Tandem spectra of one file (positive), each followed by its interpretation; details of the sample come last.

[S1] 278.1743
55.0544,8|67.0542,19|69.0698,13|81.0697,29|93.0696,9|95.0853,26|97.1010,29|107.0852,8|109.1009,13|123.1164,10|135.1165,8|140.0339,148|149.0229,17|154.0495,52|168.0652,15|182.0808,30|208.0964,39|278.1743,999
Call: C16H24NO3+; most likely C16H23NO3 as [M+H]+. No structure assigned. It comes off at 8.5 min.
Peak formulas, by exact mass: 278.1743 precursor | 208.0964 C11H14NO3+ loss of C5H10 | 182.0808 C9H12NO3+ loss of C7H12 | 168.0652 C8H10NO3+ loss of C8H14 | 154.0495 C7H8NO3+ loss of C9H16 | 149.0229 C8H5O3+ loss of C8H19N | 140.0339 C6H6NO3+ loss of C10H18 | 135.1165 C10H15+ loss of C6H9NO3 | 123.1164 C9H15+ loss of C7H9NO3 | 109.1009 C8H13+ loss of C8H11NO3 | 107.0852 C8H11+ loss of C8H13NO3 | 97.1010 C7H13+ loss of C9H11NO3 | 95.0853 C7H11+ loss of C9H13NO3 | 93.0696 C7H9+ loss of C9H15NO3 | 81.0697 C6H9+ loss of C10H15NO3 | 69.0698 C5H9+ | 67.0542 C5H7+ | 55.0544 C4H7+
Chance of each structure for C16H23NO3 [M+H]+: Cordypyridone B, C=CC1(C)CC(C)CC(C)C1c1c(O)ccn(O)c1=O: 0.33 | CC1CC(C)C2c3c(ccn(O)c3=O)OC(C)C2(C)C1: 0.16 | C=CCC1CC(C)CC(C)C1c1c(O)ccn(O)c1=O: 0.12 | Hypocrellutin A, CC1CC(C)C2c3c(ccn(O)c3=O)OC(C)(C1)C2C: 0.10 | other: 0.29

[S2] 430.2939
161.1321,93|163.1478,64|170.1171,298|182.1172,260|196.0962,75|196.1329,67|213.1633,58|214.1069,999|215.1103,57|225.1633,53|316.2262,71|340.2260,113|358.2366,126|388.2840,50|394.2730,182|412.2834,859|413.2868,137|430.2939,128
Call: [M+H]+ of C26H39NO4; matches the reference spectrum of CCC(C)c1c(O)c(C(=O)C2C3C(C)CC(C)CC3C=CC2C2(C)OC2C)c(O)n1C. Isomers are not excluded. It comes off at 8.4 min.
Peak formulas, by exact mass: 430.2939 precursor | 412.2834 C26H38NO3+ loss of H2O | 394.2730 C26H36NO2+ loss of 2 H2O | 388.2840 C24H38NO3+ loss of C2H2O | 358.2366 C22H32NO3+ (*C1C=CC2CC(C)CC(C)C2C1C(=O)c1c(O)c(C(C)CC)n(C)c1O) | 340.2260 C22H30NO2+ loss of C4H10O2 | 316.2262 C20H30NO2+ loss of C6H10O2 | 225.1633 C17H21+ | 214.1069 C10H16NO4+ | 213.1633 C16H21+ | 196.1329 C11H18NO2+ | 196.0962 C10H14NO3+ (*C(=O)c1c(O)c(C(C)CC)n(C)c1O) | 182.1172 C10H16NO2+ | 170.1171 C9H16NO2+ (*c1c(O)c(C(C)CC)n(C)c1O) | 163.1478 C12H19+ | 161.1321 C12H17+

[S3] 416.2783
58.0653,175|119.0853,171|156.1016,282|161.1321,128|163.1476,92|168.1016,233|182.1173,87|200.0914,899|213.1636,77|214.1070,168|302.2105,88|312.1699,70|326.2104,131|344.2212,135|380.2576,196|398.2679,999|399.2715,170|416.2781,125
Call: Level 3: related to the [M+H]+ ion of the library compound, CCC(C)c1c(O)c(C(=O)C2C3C(C)CC(C)CC3C=CC2C2(C)OC2C)c(O)n1C, with -CH2 (-14.0157 Da). Ion C25H38NO4+, neutral C25H37NO4. Reads as one CH2 fewer (demethylated form or lower homolog). Treat the relationship as a lead only. It comes off at 8.4 min.
Peak formulas, by exact mass: 416.2781 precursor | 398.2679 C25H36NO3+ loss of H2O | 380.2576 C25H34NO2+ loss of 2 H2O | 344.2212 C21H30NO3+ loss of C4H8O | 326.2104 C21H28NO2+ loss of C4H10O2 | 302.2105 C19H28NO2+ loss of C6H10O2 | 214.1070 C10H16NO4+ | 213.1636 C16H21+ | 200.0914 C9H14NO4+ | 182.1173 C10H16NO2+ | 168.1016 C9H14NO2+ | 163.1476 C12H19+ | 161.1321 C12H17+ | 156.1016 C8H14NO2+ | 119.0853 C9H11+

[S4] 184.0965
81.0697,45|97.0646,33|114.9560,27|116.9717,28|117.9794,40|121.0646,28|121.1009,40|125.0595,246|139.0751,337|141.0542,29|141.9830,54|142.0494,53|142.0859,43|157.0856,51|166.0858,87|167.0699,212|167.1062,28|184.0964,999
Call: Composition C9H14NO3+; not identified further. Possibly formed in the source. It comes off at 8.4 min.
Peak formulas, by exact mass: 184.0964 precursor | 167.0699 C9H11O3+ loss of NH3 | 166.0858 C9H12NO2+ loss of H2O | 157.0856 C8H13O3+ loss of HCN | 142.0859 C7H12NO2+ loss of C2H2O | 142.0494 C6H8NO3+ loss of C3H6 | 141.0542 C7H9O3+ loss of C2H5N | 139.0751 C8H11O2+ loss of CH3NO | 125.0595 C7H9O2+ loss of C2H5NO | 121.0646 C8H9O+ loss of CH5NO2 | 97.0646 C6H9O+ loss of C3H5NO2 | 81.0697 C6H9+ loss of C3H5NO3

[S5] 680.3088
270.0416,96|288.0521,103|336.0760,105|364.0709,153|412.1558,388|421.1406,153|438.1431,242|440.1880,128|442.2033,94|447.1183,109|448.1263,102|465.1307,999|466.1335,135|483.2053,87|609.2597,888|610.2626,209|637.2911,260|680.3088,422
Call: Unknown. It comes off at 8.4 min.

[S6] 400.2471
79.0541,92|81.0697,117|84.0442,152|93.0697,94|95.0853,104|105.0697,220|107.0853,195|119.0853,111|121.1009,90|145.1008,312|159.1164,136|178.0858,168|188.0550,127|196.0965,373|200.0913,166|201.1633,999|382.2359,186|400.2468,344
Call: C24H33NO4, [M+H]+: Altersetin or an isomer (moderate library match). CC=CC=CC1C=CC2CC(C)CCC2C1(C)C(O)=C1C(=O)C(C(C)O)N=C1O The spectrum does not separate it from CC=CC=CC1C=CC2CC(C)CCC2C1(C)C(=O)c1c(O)[nH]c(C(C)O)c1O. Compound class: Pyrrolines. It comes off at 8.5 min.
Peak formulas, by exact mass: 400.2468 precursor | 382.2359 C24H32NO3+ loss of H2O | 201.1633 C15H21+ loss of C9H13NO4 | 196.0965 C10H14NO3+ | 178.0858 C10H12NO2+ | 159.1164 C12H15+ | 145.1008 C11H13+ | 121.1009 C9H13+ | 119.0853 C9H11+ | 107.0853 C8H11+ | 105.0697 C8H9+ | 95.0853 C7H11+ | 93.0697 C7H9+ | 84.0442 C4H6NO+ | 81.0697 C6H9+ | 79.0541 C6H7+

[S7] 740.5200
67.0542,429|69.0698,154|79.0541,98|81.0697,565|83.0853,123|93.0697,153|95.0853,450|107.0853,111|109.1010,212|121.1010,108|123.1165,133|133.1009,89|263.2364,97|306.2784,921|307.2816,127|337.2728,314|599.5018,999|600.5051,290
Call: PE 36:4, C41H74NO8P, [M+H]+; phosphatidylethanolamine by its class-specific fragments. Only the total of carbons and double bonds is known. It comes off at 8.3 min.
Peak formulas, by exact mass: 599.5018 C39H67O4+ loss of C2H8NO4P | 337.2728 C21H37O3+ | 306.2784 C20H36NO+ | 263.2364 C18H31O+ | 133.1009 C10H13+ | 123.1165 C9H15+ | 121.1010 C9H13+ | 109.1010 C8H13+ | 107.0853 C8H11+ | 95.0853 C7H11+ | 93.0697 C7H9+ | 83.0853 C6H11+ | 81.0697 C6H9+ | 79.0541 C6H7+ | 69.0698 C5H9+ | 67.0542 C5H7+

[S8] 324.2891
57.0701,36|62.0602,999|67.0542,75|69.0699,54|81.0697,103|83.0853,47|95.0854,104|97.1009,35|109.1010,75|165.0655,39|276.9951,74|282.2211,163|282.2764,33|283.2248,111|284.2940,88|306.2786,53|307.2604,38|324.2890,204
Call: Lipid: NAE 18:2 (C20H37NO2, [M+H]+). The chain is known only by its carbons and double bonds. It comes off at 8.3 min.
Peak formulas, by exact mass: 324.2890 precursor | 306.2786 C20H36NO+ loss of H2O | 109.1010 C8H13+ | 95.0854 C7H11+ | 83.0853 C6H11+ | 81.0697 C6H9+ | 69.0699 C5H9+ | 67.0542 C5H7+ | 62.0602 C2H8NO+

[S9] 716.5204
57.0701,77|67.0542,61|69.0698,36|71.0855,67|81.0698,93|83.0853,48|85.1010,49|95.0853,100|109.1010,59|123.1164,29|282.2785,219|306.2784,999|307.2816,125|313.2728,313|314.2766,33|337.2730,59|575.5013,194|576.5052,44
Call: Lipid PE 34:2 (C39H74NO8P, [M+H]+); chains and positions are not fixed. It comes off at 8.3 min.
Peak formulas, by exact mass: 575.5013 C37H67O4+ loss of C2H8NO4P | 337.2730 C21H37O3+ | 313.2728 C19H37O3+ | 306.2784 C20H36NO+ | 282.2785 C18H36NO+ | 109.1010 C8H13+ | 95.0853 C7H11+ | 85.1010 C6H13+ | 83.0853 C6H11+ | 81.0698 C6H9+ | 71.0855 C5H11+ | 67.0542 C5H7+ | 57.0701 C4H9+

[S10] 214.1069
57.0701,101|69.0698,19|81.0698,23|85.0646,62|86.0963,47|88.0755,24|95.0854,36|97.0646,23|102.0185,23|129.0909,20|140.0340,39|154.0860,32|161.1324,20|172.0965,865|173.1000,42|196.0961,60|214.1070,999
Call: Composition C10H16NO4+; not identified further. It comes off at 8.4 min.
Peak formulas, by exact mass: 214.1070 precursor | 196.0961 C10H14NO3+ loss of H2O | 172.0965 C8H14NO3+ loss of C2H2O | 140.0340 C6H6NO3+ loss of C4H10O | 95.0854 C7H11+ loss of C3H5NO4 | 86.0963 C5H12N+ loss of C5H4O4 | 85.0646 C5H9O+ loss of C5H7NO3 | 57.0701 C4H9+ loss of C6H7NO4

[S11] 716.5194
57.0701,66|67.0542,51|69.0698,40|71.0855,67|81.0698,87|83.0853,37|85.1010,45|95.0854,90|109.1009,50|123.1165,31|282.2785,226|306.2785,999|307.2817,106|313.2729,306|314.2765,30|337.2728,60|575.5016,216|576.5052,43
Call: Lipid PE 34:2 (C39H74NO8P, [M+H]+); chains and positions are not fixed. It comes off at 8.5 min.
Peak formulas, by exact mass: 575.5016 C37H67O4+ loss of C2H8NO4P | 337.2728 C21H37O3+ | 313.2729 C19H37O3+ | 306.2785 C20H36NO+ | 282.2785 C18H36NO+ | 109.1009 C8H13+ | 95.0854 C7H11+ | 85.1010 C6H13+ | 81.0698 C6H9+ | 71.0855 C5H11+ | 69.0698 C5H9+ | 67.0542 C5H7+ | 57.0701 C4H9+

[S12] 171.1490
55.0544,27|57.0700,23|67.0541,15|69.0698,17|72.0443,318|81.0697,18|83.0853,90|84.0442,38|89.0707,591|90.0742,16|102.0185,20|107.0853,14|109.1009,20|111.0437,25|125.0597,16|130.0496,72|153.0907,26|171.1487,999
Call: C9H19N2O+; most likely C9H18N2O as [M+H]+. No structure assigned. It comes off at 8.4 min.
Peak formulas, by exact mass: 171.1487 precursor | 89.0707 C3H9N2O+ loss of C6H10 | 84.0442 C4H6NO+ loss of C5H13N | 83.0853 C6H11+ loss of C3H8N2O | 72.0443 C3H6NO+ loss of C6H13N | 55.0544 C4H7+ loss of C5H12N2O
Chance of each structure for C9H18N2O [M+H]+: 3-Cyclohexyl-1,1-dimethylurea, CN(C)C(=O)NC1CCCCC1: 0.14 | other: 0.86

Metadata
Acquired on: Q Exactive
Study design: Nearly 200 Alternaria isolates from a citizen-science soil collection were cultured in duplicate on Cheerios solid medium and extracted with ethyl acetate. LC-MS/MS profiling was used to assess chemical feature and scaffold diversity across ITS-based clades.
Material: fungal culture extract
Method: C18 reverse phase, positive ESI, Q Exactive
Time: 3 weeks
Extract: ethyl acetate
Run type: medium control
Data set: Chemical and Genetic Fungal Diversity
